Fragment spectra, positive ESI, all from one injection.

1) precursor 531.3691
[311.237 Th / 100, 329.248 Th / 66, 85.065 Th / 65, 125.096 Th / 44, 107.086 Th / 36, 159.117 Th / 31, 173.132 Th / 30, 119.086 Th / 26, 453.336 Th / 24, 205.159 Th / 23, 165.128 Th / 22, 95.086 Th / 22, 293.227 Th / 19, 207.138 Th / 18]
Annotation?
Fragments: 329.248 C22H33O2+, 311.237 C22H31O+. Best ion formula, uncertain: C32H51O6+. Estimated probability 0.77. Elutes at 482 s.

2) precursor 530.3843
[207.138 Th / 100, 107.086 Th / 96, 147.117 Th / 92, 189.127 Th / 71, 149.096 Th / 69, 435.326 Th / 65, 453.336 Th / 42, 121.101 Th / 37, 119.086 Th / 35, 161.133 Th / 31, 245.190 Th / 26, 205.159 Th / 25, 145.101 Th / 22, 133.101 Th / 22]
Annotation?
Likely formula C32H48O5 ([M+NH4]+, ion C32H52NO5+). Estimated probability 0.95. Elutes at 478 s.

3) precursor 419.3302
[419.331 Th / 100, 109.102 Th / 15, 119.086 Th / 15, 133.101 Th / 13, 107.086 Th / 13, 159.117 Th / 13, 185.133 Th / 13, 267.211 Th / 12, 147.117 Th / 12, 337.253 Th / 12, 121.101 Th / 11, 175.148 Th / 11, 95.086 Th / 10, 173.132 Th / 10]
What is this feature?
Best ion formula, uncertain: C30H43O+. Estimated probability 0.76. Elutes at 500 s.

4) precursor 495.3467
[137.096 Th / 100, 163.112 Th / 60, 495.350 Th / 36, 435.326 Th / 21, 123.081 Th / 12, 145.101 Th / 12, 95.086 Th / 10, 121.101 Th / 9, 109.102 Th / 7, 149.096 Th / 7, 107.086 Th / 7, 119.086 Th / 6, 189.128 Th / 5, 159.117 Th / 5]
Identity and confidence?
Fragments: 435.326 C30H43O2+, 163.112 C11H15O+, 145.101 C11H13+, 137.096 C9H13O+, 123.081 C8H11O+, 95.086 C7H11+. Ion formula C32H47O4+; adduct and structure open. Estimated probability 0.98. Elutes at 537 s.

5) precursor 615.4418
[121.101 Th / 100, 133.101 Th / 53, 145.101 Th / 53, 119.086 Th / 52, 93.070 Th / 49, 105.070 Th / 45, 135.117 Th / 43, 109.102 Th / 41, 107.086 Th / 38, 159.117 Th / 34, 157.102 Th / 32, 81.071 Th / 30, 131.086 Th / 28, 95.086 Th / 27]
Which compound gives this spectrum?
Assigned ions: 145.101 C11H13+, 133.101 C10H13+, 121.101 C9H13+. Ion formula C41H59O4+; adduct and structure open. Estimated probability 0.93. Elutes at 514 s.

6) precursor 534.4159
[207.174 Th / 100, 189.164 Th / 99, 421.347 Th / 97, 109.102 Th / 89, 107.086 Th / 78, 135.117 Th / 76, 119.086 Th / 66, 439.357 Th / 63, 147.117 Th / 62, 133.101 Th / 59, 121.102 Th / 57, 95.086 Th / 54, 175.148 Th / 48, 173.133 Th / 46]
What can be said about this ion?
Likely formula C32H52O5 ([M+NH4]+, ion C32H56NO5+). Estimated probability 0.95. Elutes at 476 s.

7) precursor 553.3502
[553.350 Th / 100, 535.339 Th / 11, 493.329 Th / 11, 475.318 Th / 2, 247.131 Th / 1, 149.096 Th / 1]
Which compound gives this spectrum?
Likely formula C32H50O6 ([M+Na]+, ion C32H50NaO6+). This ion alone may not settle the call. Estimated probability 0.91. Elutes at 478 s.

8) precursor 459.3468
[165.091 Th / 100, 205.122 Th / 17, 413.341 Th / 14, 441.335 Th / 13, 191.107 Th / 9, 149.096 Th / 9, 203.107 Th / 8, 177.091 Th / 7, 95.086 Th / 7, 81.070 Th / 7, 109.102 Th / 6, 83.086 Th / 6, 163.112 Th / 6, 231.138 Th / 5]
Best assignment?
Peaks explained: 441.335 C29H45O3+, 413.341 C28H45O2+, 205.122 C13H17O2+, 165.091 C10H13O2+. Ion formula C29H47O4+; adduct and structure open. Estimated probability 1.00. Elutes at 517 s.

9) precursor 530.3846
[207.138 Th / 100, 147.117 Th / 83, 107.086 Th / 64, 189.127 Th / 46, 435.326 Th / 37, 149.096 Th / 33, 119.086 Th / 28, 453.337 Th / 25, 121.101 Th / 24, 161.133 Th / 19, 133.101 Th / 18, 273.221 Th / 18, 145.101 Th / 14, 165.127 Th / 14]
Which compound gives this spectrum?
Main product ions: 207.138 C13H19O2+, 147.117 C11H15+. Likely formula C32H48O5 ([M+NH4]+, ion C32H52NO5+). Estimated probability 0.95. Elutes at 512 s.

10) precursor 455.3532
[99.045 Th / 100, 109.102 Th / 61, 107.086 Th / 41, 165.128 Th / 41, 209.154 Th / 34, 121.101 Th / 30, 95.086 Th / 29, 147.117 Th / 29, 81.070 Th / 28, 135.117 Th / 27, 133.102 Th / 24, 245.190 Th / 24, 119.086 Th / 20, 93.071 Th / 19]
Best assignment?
Ion formula C30H47O3+; adduct and structure open. Estimated probability 0.99. Elutes at 474 s.

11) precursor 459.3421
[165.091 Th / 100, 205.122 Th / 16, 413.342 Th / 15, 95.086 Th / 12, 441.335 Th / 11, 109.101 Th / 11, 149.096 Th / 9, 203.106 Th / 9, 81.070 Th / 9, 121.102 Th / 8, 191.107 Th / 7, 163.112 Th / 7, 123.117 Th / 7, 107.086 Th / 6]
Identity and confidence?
Fragment formulas: 441.335 C24H45N2O5+, 205.122 C13H17O2+, 165.091 C10H13O2+, 95.086 C7H11+. Formula only (level 4): C24H46N2O6, [M+H]+. Elutes at 517 s.

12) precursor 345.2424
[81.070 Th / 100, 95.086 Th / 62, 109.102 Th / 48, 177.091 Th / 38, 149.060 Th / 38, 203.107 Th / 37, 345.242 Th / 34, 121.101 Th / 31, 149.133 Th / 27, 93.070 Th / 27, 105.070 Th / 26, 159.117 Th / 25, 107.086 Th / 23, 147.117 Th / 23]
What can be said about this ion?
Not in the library, but it fragments like FA 20:5 ethyl ester offset by +13.9793 = +O -H2. Likely C22H32O3, observed as [M+H]+. The link is tentative. Elutes at 483 s.

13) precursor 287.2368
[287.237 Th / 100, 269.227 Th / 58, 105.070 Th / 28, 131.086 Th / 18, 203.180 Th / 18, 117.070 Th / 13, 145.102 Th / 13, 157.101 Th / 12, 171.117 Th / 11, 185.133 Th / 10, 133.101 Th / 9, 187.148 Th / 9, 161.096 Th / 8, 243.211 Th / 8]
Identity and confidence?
Ion formula C20H31O+; adduct and structure open. Estimated probability 1.00. Elutes at 506 s.

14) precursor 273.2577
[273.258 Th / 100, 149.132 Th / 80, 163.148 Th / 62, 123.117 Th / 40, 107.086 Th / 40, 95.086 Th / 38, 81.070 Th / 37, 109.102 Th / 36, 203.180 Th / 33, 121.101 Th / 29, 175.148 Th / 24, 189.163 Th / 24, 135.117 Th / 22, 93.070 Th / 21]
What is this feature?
Ion formula C20H33+; adduct and structure open. Estimated probability 1.00. Elutes at 557 s.

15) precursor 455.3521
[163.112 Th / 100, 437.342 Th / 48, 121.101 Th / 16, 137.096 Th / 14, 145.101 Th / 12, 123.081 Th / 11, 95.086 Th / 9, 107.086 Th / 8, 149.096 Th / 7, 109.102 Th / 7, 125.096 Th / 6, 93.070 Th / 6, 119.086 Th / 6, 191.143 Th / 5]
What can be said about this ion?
Likely formula C30H46O3 ([M+H]+, ion C30H47O3+). Estimated probability 0.80. Elutes at 592 s.

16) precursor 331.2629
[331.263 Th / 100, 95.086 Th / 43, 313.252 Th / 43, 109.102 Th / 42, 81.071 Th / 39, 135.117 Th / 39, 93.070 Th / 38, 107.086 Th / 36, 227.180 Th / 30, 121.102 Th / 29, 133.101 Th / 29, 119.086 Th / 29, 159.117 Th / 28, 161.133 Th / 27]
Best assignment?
Ion formula C22H35O2+; adduct and structure open. Estimated probability 1.00. Elutes at 473 s.

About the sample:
Sample origin: Stachytarpheta cayennensis
Mass spectrometer: Q Exactive
Preparation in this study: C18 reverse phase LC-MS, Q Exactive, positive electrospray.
This injection: method: C18 reverse phase, positive mode, Q Exactive; material: plant; latitude and longitude as deposited: 21.64 N, 158.07 W; extract: methanol-water (4:1)
Title: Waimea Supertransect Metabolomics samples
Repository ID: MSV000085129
